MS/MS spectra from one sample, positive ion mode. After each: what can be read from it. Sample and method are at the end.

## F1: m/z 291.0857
    119.0492 | 8 C8H7O+
    123.0434 | 72 C7H7O2+
    124.0471 | 6
    139.0381 | 100 C7H7O3+
    140.0422 | 8
    143.0490 | 6 C10H7O+
    147.0431 | 34 C9H7O2+
    148.0460 | 3
    161.0592 | 19 C10H9O2+
    165.0530 | 7
    177.0549 | 5 C10H9O3+
    179.0698 | 7 C10H11O3+
    189.0537 | 6 C11H9O3+
    207.0642 | 13 C11H11O4+ (C4H4O2 lost)
Annotation: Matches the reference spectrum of epicatechin. Formula C15H14O6, ion [M+H]+, structure Oc1cc(O)c2c(c1)OC(c1ccc(O)c(O)c1)C(O)C2. The isomer 3`,4,4`,5,7-Pentahydroxyflavan (Oc1cc(O)c2c(c1)OC(c1ccc(O)c(O)c1)CC2O) fits about as well. RT = 134 s

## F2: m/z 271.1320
    107.0489 | 72 C7H7O+
    121.0649 | 19 C8H9O+
    131.0481 | 67 C9H7O+
    131.0842 | 20 C10H11+
    133.0655 | 17
    169.0665 | 14
    179.0849 | 48 C14H11+ (C3H8O3 lost)
    182.0710 | 16
    183.0792 | 15 C13H11O+ (C4H8O2 lost)
    197.0941 | 15
    207.0788 | 96
    208.0844 | 21
    210.0648 | 28
    225.0900 | 100 C15H13O2+ (C2H6O lost)
Annotation: Ion C17H19O3+, likely [M+H]+ of C17H18O3; structure open. RT = 229 s

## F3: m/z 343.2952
    95.0844 | 5 C7H11+
    153.0005 | 6
    183.1735 | 11 C12H23O+
    240.2311 | 100 C15H30NO+
    241.2330 | 18
Annotation: Ion formula C19H39N2O3+; adduct and structure open. Likely class: Carboxylic acids and derivatives. RT = 304 s

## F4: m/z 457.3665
    95.0853 | 7 C7H11+
    107.0848 | 5 C8H11+
    135.1165 | 10 C10H15+
    175.1497 | 6
    177.1629 | 8 C13H21+
    189.1630 | 15 C14H21+
    201.1594 | 5
    203.1796 | 10 C15H23+
    285.2224 | 5
    303.2314 | 8 C20H31O2+
    439.3590 | 14
    440.3646 | 5
    457.3672 | 100 C30H49O3+ precursor
Annotation: Ion formula C30H49O3+; adduct and structure open. RT = 383 s.
Ranked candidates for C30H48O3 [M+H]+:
- Katonic acid, CC1(C(=O)O)CCC2(C)CCC3(C)C(=CCC4C5(C)CCC(O)C(C)(C)C5CCC43C)C2C1, p=23%
- Oleanolic acid, CC1(C)CCC2(C(=O)O)CCC3(C)C(=CCC4C5(C)CCC(O)C(C)(C)C5CCC43C)C2C1, p=10%
- COC(=O)C12CCC(C)C(C)C1C1=CCC3C4(C)CCC(O)C(C)C4CCC3(C)C1(C)CC2, p=4%
- CC(=O)C1CCC2(C(C)=O)CCC3(C)C(CCC4C5(C)CCC(O)C(C)(C)C5CCC43C)C12, p=3%
- other, p=60%

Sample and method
Organism: Homo sapiens
Acquired on: impact
Material: intestinal biopsy
Clinical group: inflammatory bowel disease
